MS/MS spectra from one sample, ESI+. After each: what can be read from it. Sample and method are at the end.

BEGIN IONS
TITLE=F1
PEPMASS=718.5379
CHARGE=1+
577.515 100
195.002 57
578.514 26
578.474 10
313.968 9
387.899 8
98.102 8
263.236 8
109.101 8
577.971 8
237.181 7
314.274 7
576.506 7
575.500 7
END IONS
[M+H]+ of PE 34:1, C39H76NO8P (rule-based lipid annotation). Elutes at 732 s.
Peak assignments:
- 109.101 = C8H13+
- 263.236 = C18H31O+
- 575.500 = C37H67O4+
- 576.506 = C33H71NO4P+
- 577.515 = C37H69O4+
- 578.514 = C36H68NO4+

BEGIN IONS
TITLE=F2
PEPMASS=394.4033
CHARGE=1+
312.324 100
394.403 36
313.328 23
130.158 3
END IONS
Likely formula C26H51NO ([M+H]+, ion C26H52NO+). Likely class: Fatty Acyls. Confidence 0.94. Elutes at 559 s.
Peak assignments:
- 312.324 = C20H42NO+
- 394.403 = C26H52NO+ precursor
Ranked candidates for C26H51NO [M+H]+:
- CCCCCCCCCCCCCCCCCCCC(=O)NC1CCCCC1 (in silico) 0.17
- other 0.83

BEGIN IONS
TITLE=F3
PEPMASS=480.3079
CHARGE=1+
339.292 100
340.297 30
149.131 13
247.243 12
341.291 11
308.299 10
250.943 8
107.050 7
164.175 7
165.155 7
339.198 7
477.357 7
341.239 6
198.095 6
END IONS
LPE 18:1, C23H46NO7P, [M+H]+; lysophosphatidylethanolamine by its class-specific fragments. Double-bond position and branching are not determined. Elutes at 362 s.
Peak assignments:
- 149.131 = C11H17+
- 247.243 = C18H31+

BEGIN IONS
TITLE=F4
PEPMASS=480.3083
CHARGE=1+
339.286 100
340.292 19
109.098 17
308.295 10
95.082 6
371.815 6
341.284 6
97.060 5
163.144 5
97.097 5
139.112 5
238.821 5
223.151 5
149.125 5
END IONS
[M+H]+ of LPE 18:1, C23H46NO7P (rule-based lipid annotation). Elutes at 362 s.
Peak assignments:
- 139.112 = C9H15O+
- 308.295 = C20H38NO+
- 339.286 = C21H39O3+

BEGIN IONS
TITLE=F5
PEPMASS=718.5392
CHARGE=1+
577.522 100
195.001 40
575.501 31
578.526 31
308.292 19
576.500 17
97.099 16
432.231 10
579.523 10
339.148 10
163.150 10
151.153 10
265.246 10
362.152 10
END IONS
Lipid: PE 34:1 (C39H76NO8P, [M+H]+). Elutes at 537 s.
Peak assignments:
- 308.292 = C20H38NO+
- 575.501 = C37H67O4+
- 576.500 = C36H66NO4+
- 577.522 = C37H69O4+

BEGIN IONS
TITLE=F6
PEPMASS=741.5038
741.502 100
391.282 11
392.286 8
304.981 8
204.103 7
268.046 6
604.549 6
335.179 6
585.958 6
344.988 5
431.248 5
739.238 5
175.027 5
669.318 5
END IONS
No confident match or formula. Elutes at 632 s.

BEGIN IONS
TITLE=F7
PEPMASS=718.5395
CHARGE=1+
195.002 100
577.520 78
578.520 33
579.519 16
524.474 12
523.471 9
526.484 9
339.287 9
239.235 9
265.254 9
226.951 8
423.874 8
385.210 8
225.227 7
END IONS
Fragments are those of a phosphatidylethanolamine. Mass fits PE 34:1, C39H76NO8P, as [M+H]+. Only the total of carbons and double bonds is known. Elutes at 731 s.
Peak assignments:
- 239.235 = C16H31O+
- 265.254 = C18H33O+
- 339.287 = C21H39O3+
- 523.471 = C33H63O4+
- 526.484 = C32H64NO4+
- 577.520 = C37H69O4+

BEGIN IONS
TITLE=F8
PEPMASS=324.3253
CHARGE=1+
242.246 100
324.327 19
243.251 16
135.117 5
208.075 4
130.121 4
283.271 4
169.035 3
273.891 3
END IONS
Likely formula C21H41NO ([M+H]+, ion C21H42NO+). Confidence 0.93. Elutes at 484 s.
Peak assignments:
- 135.117 = C10H15+
- 242.246 = C15H32NO+
- 324.327 = C21H42NO+ precursor
Ranked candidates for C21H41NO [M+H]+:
- CCCCCCCCCCCCCCC(=O)NC1CCCCC1 (in silico) 0.10
- other 0.90

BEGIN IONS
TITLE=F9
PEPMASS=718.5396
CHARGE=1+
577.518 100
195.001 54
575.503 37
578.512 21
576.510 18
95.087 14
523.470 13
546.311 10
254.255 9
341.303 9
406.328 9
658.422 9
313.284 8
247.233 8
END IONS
Lipid: PE 34:1 (C39H76NO8P, [M+H]+). Elutes at 467 s.
Peak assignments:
- 341.303 = C21H41O3+
- 523.470 = C33H63O4+
- 575.503 = C37H67O4+
- 576.510 = C33H71NO4P+
- 577.518 = C37H69O4+
- 578.512 = C36H68NO4+

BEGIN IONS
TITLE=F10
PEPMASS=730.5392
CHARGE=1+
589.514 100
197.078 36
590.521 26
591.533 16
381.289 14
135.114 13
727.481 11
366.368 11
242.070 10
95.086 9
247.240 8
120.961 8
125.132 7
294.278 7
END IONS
Lipid: PE 35:2 (C40H76NO8P, [M+H]+). Elutes at 534 s.
Peak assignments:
- 95.086 = C7H11+
- 125.132 = C9H17+
- 247.240 = C18H31+
- 294.278 = C19H36NO+
- 590.521 = C34H73NO4P+
- 591.533 = C38H71O4+

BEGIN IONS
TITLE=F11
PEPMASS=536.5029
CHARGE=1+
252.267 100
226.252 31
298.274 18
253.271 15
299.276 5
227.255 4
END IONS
Composition C34H66NO3+; not identified further. Confidence 0.99. Elutes at 599 s.
Peak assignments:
- 226.252 = C15H32N+
- 252.267 = C17H34N+
- 298.274 = C18H36NO2+
Ranked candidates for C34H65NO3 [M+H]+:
- 2-(hexadecanoylamino)octadec-4-enoic acid, CCCCCCCCCCCCCC=CCC(NC(=O)CCCCCCCCCCCCCCC)C(=O)O 0.28
- N-[(1E,3E)-1,2-dihydroxyoctadeca-1,3-dienyl]hexadecanamide, CCCCCCCCCCCCCCC=CC(O)=C(O)NC(=O)CCCCCCCCCCCCCCC 0.04
- CCCCCCCCC=CCCCCCCCC(=O)NC(CCCCCCCCCCCCCC)C(=O)O (in silico) 0.03
- other 0.65

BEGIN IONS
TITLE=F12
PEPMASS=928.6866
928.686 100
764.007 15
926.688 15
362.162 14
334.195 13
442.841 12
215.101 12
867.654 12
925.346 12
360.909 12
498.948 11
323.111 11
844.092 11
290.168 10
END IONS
No annotation. Elutes at 651 s.

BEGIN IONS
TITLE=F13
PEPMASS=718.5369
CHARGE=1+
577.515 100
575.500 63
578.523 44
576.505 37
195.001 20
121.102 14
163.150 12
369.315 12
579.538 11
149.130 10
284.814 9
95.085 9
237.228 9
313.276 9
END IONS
phosphatidylethanolamine; PE 34:1; C39H76NO8P; [M+H]+. Elutes at 497 s.
Peak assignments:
- 95.085 = C7H11+
- 369.315 = C26H41O+
- 575.500 = C37H67O4+
- 576.505 = C33H71NO4P+
- 577.515 = C37H69O4+
- 578.523 = C33H73NO4P+
- 579.538 = C37H71O4+

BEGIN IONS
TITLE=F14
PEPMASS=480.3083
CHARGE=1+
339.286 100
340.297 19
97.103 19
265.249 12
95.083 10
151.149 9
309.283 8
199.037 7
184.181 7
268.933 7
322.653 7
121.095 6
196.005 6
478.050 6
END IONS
Lipid: LPE 18:1 (C23H46NO7P, [M+H]+). The chain is known only by its carbons and double bonds. Elutes at 361 s.
Peak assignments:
- 151.149 = C11H19+
- 199.037 = C5H12O6P+
- 339.286 = C21H39O3+

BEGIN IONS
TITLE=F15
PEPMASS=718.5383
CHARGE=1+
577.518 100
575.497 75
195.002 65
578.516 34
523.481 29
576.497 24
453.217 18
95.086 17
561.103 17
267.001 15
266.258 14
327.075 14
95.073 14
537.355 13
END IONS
Level 3: PE 34:1 | C39H76NO8P | [M+H]+. Elutes at 538 s.
Peak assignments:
- 95.086 = C7H11+
- 537.355 = C27H54O8P+
- 576.497 = C36H66NO4+
- 577.518 = C37H69O4+
- 578.516 = C36H68NO4+

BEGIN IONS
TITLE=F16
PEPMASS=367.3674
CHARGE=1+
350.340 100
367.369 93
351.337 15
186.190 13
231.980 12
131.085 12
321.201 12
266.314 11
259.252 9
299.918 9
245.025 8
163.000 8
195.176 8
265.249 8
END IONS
Composition C23H47N2O+; not identified further. Confidence 0.96. Elutes at 371 s.
Peak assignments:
- 131.085 = C10H11+
- 350.340 = C23H44NO+
- 351.337 = C22H43N2O+
- 367.369 = C23H47N2O+ precursor

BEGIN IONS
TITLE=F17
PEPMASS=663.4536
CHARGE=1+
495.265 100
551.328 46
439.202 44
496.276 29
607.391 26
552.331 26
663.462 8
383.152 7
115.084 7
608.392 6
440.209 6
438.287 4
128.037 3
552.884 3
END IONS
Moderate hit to Tris(2,4-di-tert-butylphenyl)phosphate, CC(C)(C)c1ccc(OP(=O)(Oc2ccc(C(C)(C)C)cc2C(C)(C)C)Oc2ccc(C(C)(C)C)cc2C(C)(C)C)c(C(C)(C)C)c1; C42H63O4P as [M+H]+. The formula is firmer than the structure. Compound class: Organic acids and derivatives > Organic phosphoric acids and derivatives. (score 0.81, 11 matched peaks). Elutes at 620 s.
Peak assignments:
- 439.202 = C26H32O4P+
- 495.265 = C30H40O4P+
- 551.328 = C34H48O4P+
- 607.391 = C38H56O4P+

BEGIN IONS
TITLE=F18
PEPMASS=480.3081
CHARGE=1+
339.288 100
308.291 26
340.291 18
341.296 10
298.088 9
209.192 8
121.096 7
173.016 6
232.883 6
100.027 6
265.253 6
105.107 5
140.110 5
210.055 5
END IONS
Lipid: LPE 18:1 (C23H46NO7P, [M+H]+). Double-bond position and branching are not determined. Elutes at 369 s.
Peak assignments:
- 265.253 = C18H33O+
- 308.291 = C20H38NO+
- 339.288 = C21H39O3+

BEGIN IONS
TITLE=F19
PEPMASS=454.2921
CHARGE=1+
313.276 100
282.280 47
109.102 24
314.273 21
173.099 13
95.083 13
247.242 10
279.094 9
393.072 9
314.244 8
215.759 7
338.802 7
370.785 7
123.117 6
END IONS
LPE 16:0, C21H44NO7P, [M+H]+; lysophosphatidylethanolamine by its class-specific fragments. Elutes at 360 s.
Peak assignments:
- 123.117 = C9H15+
- 247.242 = C18H31+
- 282.280 = C18H36NO+
- 313.276 = C19H37O3+

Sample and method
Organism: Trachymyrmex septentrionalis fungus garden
MS platform: maXis
Study design: Fungus gardens of the ant Trachymyrmex septentrionalis were extracted and profiled by LC-MS/MS for metabolomics. Samples are numbered fungus garden extracts with no explicit treatment groups, alongside methanol blanks and standard mixes.
Run details: method: C18 UHPLC, maXis Q-TOF ESI; material: fungus garden; extract: DCM:MeOH 2:1
Data set: 20180213 NSF FGA metadata MassIVE
